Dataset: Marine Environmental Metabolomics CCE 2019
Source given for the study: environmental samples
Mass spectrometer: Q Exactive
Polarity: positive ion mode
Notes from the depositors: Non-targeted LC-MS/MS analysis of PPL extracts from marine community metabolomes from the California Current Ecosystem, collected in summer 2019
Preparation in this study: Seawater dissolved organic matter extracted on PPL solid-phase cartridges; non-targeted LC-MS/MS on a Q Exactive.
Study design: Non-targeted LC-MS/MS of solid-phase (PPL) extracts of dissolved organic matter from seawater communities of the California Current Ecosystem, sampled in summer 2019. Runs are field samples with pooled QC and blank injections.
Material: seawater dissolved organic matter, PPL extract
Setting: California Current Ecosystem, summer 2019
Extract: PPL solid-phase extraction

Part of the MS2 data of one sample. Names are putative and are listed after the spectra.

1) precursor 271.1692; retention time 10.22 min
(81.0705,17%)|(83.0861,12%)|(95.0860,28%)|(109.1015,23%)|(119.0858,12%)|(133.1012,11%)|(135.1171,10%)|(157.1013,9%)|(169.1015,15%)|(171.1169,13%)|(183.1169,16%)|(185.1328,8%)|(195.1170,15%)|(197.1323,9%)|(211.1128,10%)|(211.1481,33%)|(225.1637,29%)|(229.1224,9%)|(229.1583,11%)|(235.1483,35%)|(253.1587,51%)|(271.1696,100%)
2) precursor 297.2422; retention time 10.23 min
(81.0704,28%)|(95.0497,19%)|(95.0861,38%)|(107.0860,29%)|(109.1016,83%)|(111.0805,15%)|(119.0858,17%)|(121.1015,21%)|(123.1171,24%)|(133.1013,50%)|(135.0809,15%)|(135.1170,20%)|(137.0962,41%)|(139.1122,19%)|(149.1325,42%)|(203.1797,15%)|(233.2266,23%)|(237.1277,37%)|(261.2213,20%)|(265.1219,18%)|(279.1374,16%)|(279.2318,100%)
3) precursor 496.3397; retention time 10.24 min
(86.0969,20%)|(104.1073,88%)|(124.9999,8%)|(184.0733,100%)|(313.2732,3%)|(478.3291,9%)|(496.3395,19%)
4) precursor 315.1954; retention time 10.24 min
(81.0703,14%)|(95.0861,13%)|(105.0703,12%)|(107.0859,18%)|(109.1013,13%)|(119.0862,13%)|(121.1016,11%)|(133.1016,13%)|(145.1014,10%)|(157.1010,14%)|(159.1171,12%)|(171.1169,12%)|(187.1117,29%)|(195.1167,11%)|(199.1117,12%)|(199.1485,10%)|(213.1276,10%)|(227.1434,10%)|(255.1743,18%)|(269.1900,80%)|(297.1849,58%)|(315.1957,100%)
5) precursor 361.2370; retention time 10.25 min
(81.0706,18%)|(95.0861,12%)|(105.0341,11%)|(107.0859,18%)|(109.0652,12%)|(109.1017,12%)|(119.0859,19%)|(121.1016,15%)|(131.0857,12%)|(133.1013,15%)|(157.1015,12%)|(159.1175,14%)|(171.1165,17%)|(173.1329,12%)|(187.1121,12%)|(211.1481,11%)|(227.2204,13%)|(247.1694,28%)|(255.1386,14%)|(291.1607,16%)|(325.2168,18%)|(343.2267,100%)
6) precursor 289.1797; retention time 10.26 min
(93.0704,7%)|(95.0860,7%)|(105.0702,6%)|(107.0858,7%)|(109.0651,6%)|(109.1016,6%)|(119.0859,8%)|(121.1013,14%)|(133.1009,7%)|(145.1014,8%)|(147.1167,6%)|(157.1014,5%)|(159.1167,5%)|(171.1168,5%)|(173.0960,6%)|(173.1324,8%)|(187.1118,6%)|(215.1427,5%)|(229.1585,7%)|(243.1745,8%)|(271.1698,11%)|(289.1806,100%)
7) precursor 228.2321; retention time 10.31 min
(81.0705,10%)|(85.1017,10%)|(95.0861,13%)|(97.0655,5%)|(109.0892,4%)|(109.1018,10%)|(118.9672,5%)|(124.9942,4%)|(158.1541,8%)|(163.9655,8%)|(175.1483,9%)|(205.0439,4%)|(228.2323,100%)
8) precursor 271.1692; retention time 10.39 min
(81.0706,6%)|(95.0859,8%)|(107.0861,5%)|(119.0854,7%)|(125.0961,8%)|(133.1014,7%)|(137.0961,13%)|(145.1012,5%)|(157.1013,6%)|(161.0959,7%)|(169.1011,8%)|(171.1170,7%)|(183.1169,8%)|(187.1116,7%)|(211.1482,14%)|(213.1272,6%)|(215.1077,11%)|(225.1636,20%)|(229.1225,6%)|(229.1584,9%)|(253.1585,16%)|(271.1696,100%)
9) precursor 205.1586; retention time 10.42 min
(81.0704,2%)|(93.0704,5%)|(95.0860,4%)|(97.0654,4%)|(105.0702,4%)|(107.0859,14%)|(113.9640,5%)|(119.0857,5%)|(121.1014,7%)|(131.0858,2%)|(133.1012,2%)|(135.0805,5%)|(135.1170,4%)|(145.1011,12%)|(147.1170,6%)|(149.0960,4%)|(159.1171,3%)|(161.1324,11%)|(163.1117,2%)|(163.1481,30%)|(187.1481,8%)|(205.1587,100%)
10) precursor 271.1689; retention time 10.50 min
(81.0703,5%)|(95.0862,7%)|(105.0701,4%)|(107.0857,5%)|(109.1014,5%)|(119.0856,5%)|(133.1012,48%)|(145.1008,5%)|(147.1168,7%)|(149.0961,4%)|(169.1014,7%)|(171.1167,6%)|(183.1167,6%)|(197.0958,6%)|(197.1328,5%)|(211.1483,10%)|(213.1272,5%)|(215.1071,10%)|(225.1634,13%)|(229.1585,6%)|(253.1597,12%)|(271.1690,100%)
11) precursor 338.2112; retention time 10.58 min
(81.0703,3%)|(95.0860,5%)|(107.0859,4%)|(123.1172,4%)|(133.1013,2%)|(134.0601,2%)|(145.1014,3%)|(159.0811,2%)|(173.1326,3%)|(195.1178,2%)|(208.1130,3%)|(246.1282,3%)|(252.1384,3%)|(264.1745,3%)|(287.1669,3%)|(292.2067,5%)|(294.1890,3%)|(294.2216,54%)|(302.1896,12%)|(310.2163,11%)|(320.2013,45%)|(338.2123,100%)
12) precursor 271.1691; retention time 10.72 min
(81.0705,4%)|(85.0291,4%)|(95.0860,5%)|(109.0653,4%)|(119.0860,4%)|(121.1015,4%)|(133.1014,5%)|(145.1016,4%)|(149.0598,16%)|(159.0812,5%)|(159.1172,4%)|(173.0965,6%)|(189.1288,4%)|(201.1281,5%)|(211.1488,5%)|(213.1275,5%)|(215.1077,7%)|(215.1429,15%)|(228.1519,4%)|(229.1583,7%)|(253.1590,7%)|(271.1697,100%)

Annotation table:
1 (271.1692): Ion formula C18H23O2+; adduct and structure open. Estimated probability 0.99.
Peak formulas, by exact mass: 81.0705 = C6H9+ (C12H14O2 lost) | 83.0861 = C6H11+ (C12H12O2 lost) | 95.0860 = C7H11+ (C11H12O2 lost) | 109.1015 = C8H13+ (C10H10O2 lost) | 119.0858 = C9H11+ (C9H12O2 lost) | 133.1012 = C10H13+ (C8H10O2 lost) | 135.1171 = C10H15+ (C8H8O2 lost) | 169.1015 = C13H13+ (C5H10O2 lost) | 171.1169 = C13H15+ (C5H8O2 lost) | 183.1169 = C14H15+ (C4H8O2 lost) | 185.1328 = C14H17+ (C4H6O2 lost) | 195.1170 = C15H15+ (C3H8O2 lost) | 197.1323 = C15H17+ (C3H6O2 lost) | 211.1128 = C15H15O+ (C3H8O lost) | 211.1481 = C16H19+ (C2H4O2 lost) | 225.1637 = C17H21+ (CH2O2 lost) | 229.1224 = C15H17O2+ (C3H6 lost) | 229.1583 = C16H21O+ (C2H2O lost) | 235.1483 = C18H19+ (2 H2O lost) | 253.1587 = C18H21O+ (H2O lost) | 271.1696 = C18H23O2+ precursor
2 (297.2422): Ion formula C18H33O3+; adduct and structure open. Estimated probability 1.00.
Peak formulas, by exact mass: 81.0704 = C6H9+ | 95.0497 = C6H7O+ | 95.0861 = C7H11+ | 107.0860 = C8H11+ (C10H22O3 lost) | 109.1016 = C8H13+ (C10H20O3 lost) | 111.0805 = C7H11O+ (C11H22O2 lost) | 119.0858 = C9H11+ (C9H22O3 lost) | 121.1015 = C9H13+ (C9H20O3 lost) | 123.1171 = C9H15+ (C9H18O3 lost) | 133.1013 = C10H13+ (C8H20O3 lost) | 135.0809 = C9H11O+ (C9H22O2 lost) | 135.1170 = C10H15+ (C8H18O3 lost) | 137.0962 = C9H13O+ (C9H20O2 lost) | 139.1122 = C9H15O+ (C9H18O2 lost) | 149.1325 = C11H17+ (C7H16O3 lost) | 203.1797 = C15H23+ (C3H10O3 lost) | 233.2266 = C17H29+ (CH2O2 + H2O lost) | 261.2213 = C18H29O+ (2 H2O lost) | 279.2318 = C18H31O2+ (H2O lost)
3 (496.3397): Lipid: LPC 16:0 (C24H50NO7P, [M+H]+). Branching and the place of the chain on the backbone are not determined.
Peak formulas, by exact mass: 86.0969 = C5H12N+ | 104.1073 = C5H14NO+ | 124.9999 = C2H6O4P+ | 184.0733 = C5H15NO4P+ | 478.3291 = C24H49NO6P+ (H2O lost) | 496.3395 = C24H51NO7P+ precursor
4 (315.1954): Ion formula C20H27O3+; adduct and structure open.
Peak formulas, by exact mass: 81.0703 = C6H9+ | 95.0861 = C7H11+ | 105.0703 = C8H9+ | 107.0859 = C8H11+ | 109.1013 = C8H13+ | 119.0862 = C9H11+ (C11H16O3 lost) | 121.1016 = C9H13+ (C11H14O3 lost) | 133.1016 = C10H13+ (C10H14O3 lost) | 159.1171 = C12H15+ (C8H12O3 lost) | 171.1169 = C13H15+ (C7H12O3 lost) | 187.1117 = C13H15O+ (C7H12O2 lost) | 195.1167 = C15H15+ (C5H12O3 lost) | 199.1117 = C14H15O+ (C6H12O2 lost) | 199.1485 = C15H19+ (C5H8O3 lost) | 213.1276 = C15H17O+ (C5H10O2 lost) | 227.1434 = C16H19O+ (C4H8O2 lost) | 255.1743 = C18H23O+ (C2H4O2 lost) | 269.1900 = C19H25O+ (CH2O2 lost) | 297.1849 = C20H25O2+ (H2O lost) | 315.1957 = C20H27O3+ precursor
5 (361.2370): No annotation.
6 (289.1797): Ion formula C18H25O3+; adduct and structure open. Estimated probability 1.00.
Peak formulas, by exact mass: 93.0704 = C7H9+ (C11H16O3 lost) | 95.0860 = C7H11+ (C11H14O3 lost) | 105.0702 = C8H9+ (C10H16O3 lost) | 107.0858 = C8H11+ (C10H14O3 lost) | 109.0651 = C7H9O+ (C11H16O2 lost) | 109.1016 = C8H13+ (C10H12O3 lost) | 119.0859 = C9H11+ (C9H14O3 lost) | 121.1013 = C9H13+ (C9H12O3 lost) | 133.1009 = C10H13+ (C8H12O3 lost) | 147.1167 = C11H15+ (C7H10O3 lost) | 159.1167 = C12H15+ (C6H10O3 lost) | 171.1168 = C13H15+ (C5H10O3 lost) | 173.1324 = C13H17+ (C5H8O3 lost) | 187.1118 = C13H15O+ (C5H10O2 lost) | 215.1427 = C15H19O+ (C3H6O2 lost) | 229.1585 = C16H21O+ (C2H4O2 lost) | 243.1745 = C17H23O+ (CH2O2 lost) | 271.1698 = C18H23O2+ (H2O lost) | 289.1806 = C18H25O3+ precursor
7 (228.2321): Ion formula C14H30NO+; adduct and structure open. Estimated probability 0.94.
Peak formulas, by exact mass: 81.0705 = C6H9+ (C8H21NO lost) | 85.1017 = C6H13+ (C8H17NO lost) | 95.0861 = C7H11+ (C7H19NO lost) | 97.0655 = C6H9O+ (C8H21N lost) | 109.1018 = C8H13+ (C6H17NO lost) | 158.1541 = C9H20NO+ (C5H10 lost) | 228.2323 = C14H30NO+ precursor
8 (271.1692): Ion formula C18H23O2+; adduct and structure open. Estimated probability 1.00.
Peak formulas, by exact mass: 81.0706 = C6H9+ (C12H14O2 lost) | 95.0859 = C7H11+ (C11H12O2 lost) | 107.0861 = C8H11+ (C10H12O2 lost) | 119.0854 = C9H11+ (C9H12O2 lost) | 125.0961 = C8H13O+ (C10H10O lost) | 133.1014 = C10H13+ (C8H10O2 lost) | 137.0961 = C9H13O+ (C9H10O lost) | 161.0959 = C11H13O+ (C7H10O lost) | 169.1011 = C13H13+ (C5H10O2 lost) | 171.1170 = C13H15+ (C5H8O2 lost) | 183.1169 = C14H15+ (C4H8O2 lost) | 187.1116 = C13H15O+ (C5H8O lost) | 211.1482 = C16H19+ (C2H4O2 lost) | 213.1272 = C15H17O+ (C3H6O lost) | 215.1077 = C14H15O2+ (C4H8 lost) | 225.1636 = C17H21+ (CH2O2 lost) | 229.1225 = C15H17O2+ (C3H6 lost) | 229.1584 = C16H21O+ (C2H2O lost) | 253.1585 = C18H21O+ (H2O lost) | 271.1696 = C18H23O2+ precursor
9 (205.1586): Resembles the [M+H-2H2O]+ spectrum of 5-hydroxyculmorin (CC1(C)C(O)CCC2(C)C3C(O)CC2(C)C(O)C31, m/z 219.1743); the precursor differs by -CH2. That gives C14H21O+. Treat the relationship as a lead only.
Peak formulas, by exact mass: 81.0704 = C6H9+ (C8H12O lost) | 93.0704 = C7H9+ (C7H12O lost) | 95.0860 = C7H11+ (C7H10O lost) | 97.0654 = C6H9O+ (C8H12 lost) | 105.0702 = C8H9+ (C6H12O lost) | 107.0859 = C8H11+ (C6H10O lost) | 119.0857 = C9H11+ (C5H10O lost) | 121.1014 = C9H13+ (C5H8O lost) | 131.0858 = C10H11+ (C4H10O lost) | 133.1012 = C10H13+ (C4H8O lost) | 135.0805 = C9H11O+ (C5H10 lost) | 135.1170 = C10H15+ (C4H6O lost) | 147.1170 = C11H15+ (C3H6O lost) | 149.0960 = C10H13O+ (C4H8 lost) | 159.1171 = C12H15+ (C2H6O lost) | 161.1324 = C12H17+ (C2H4O lost) | 163.1117 = C11H15O+ (C3H6 lost) | 163.1481 = C12H19+ (C2H2O lost) | 187.1481 = C14H19+ (H2O lost) | 205.1587 = C14H21O+ precursor
10 (271.1689): Ion formula C18H23O2+; adduct and structure open.
Peak formulas, by exact mass: 81.0703 = C6H9+ (C12H14O2 lost) | 95.0862 = C7H11+ (C11H12O2 lost) | 105.0701 = C8H9+ (C10H14O2 lost) | 107.0857 = C8H11+ (C10H12O2 lost) | 109.1014 = C8H13+ (C10H10O2 lost) | 119.0856 = C9H11+ (C9H12O2 lost) | 133.1012 = C10H13+ (C8H10O2 lost) | 147.1168 = C11H15+ (C7H8O2 lost) | 149.0961 = C10H13O+ (C8H10O lost) | 169.1014 = C13H13+ (C5H10O2 lost) | 171.1167 = C13H15+ (C5H8O2 lost) | 183.1167 = C14H15+ (C4H8O2 lost) | 197.0958 = C14H13O+ (C4H10O lost) | 197.1328 = C15H17+ (C3H6O2 lost) | 211.1483 = C16H19+ (C2H4O2 lost) | 213.1272 = C15H17O+ (C3H6O lost) | 215.1071 = C14H15O2+ (C4H8 lost) | 225.1634 = C17H21+ (CH2O2 lost) | 229.1585 = C16H21O+ (C2H2O lost) | 253.1597 = C18H21O+ (H2O lost) | 271.1690 = C18H23O2+ precursor
11 (338.2112): Ion formula C22H28NO2+; adduct and structure open. Estimated probability 1.00.
Peak formulas, by exact mass: 81.0703 = C6H9+ | 95.0860 = C7H11+ | 107.0859 = C8H11+ | 123.1172 = C9H15+ | 133.1013 = C10H13+ | 134.0601 = C8H8NO+ | 159.0811 = C11H11O+ (C11H17NO lost) | 173.1326 = C13H17+ (C9H11NO2 lost) | 208.1130 = C15H14N+ (C7H14O2 lost) | 252.1384 = C17H18NO+ (C5H10O lost) | 264.1745 = C19H22N+ (C3H6O2 lost) | 292.2067 = C21H26N+ (CH2O2 lost) | 294.2216 = C21H28N+ (CO2 lost) | 320.2013 = C22H26NO+ (H2O lost) | 338.2123 = C22H28NO2+ precursor
12 (271.1691): Ion formula C18H23O2+; adduct and structure open. Estimated probability 1.00.
Peak formulas, by exact mass: 81.0705 = C6H9+ (C12H14O2 lost) | 85.0291 = C4H5O2+ (C14H18 lost) | 95.0860 = C7H11+ (C11H12O2 lost) | 109.0653 = C7H9O+ (C11H14O lost) | 119.0860 = C9H11+ (C9H12O2 lost) | 121.1015 = C9H13+ (C9H10O2 lost) | 133.1014 = C10H13+ (C8H10O2 lost) | 149.0598 = C9H9O2+ (C9H14 lost) | 159.0812 = C11H11O+ (C7H12O lost) | 159.1172 = C12H15+ (C6H8O2 lost) | 189.1288 = C13H17O+ (C5H6O lost) | 201.1281 = C14H17O+ (C4H6O lost) | 211.1488 = C16H19+ (C2H4O2 lost) | 213.1275 = C15H17O+ (C3H6O lost) | 215.1077 = C14H15O2+ (C4H8 lost) | 215.1429 = C15H19O+ (C3H4O lost) | 228.1519 = C16H20O+• | 229.1583 = C16H21O+ (C2H2O lost) | 253.1590 = C18H21O+ (H2O lost) | 271.1697 = C18H23O2+ precursor
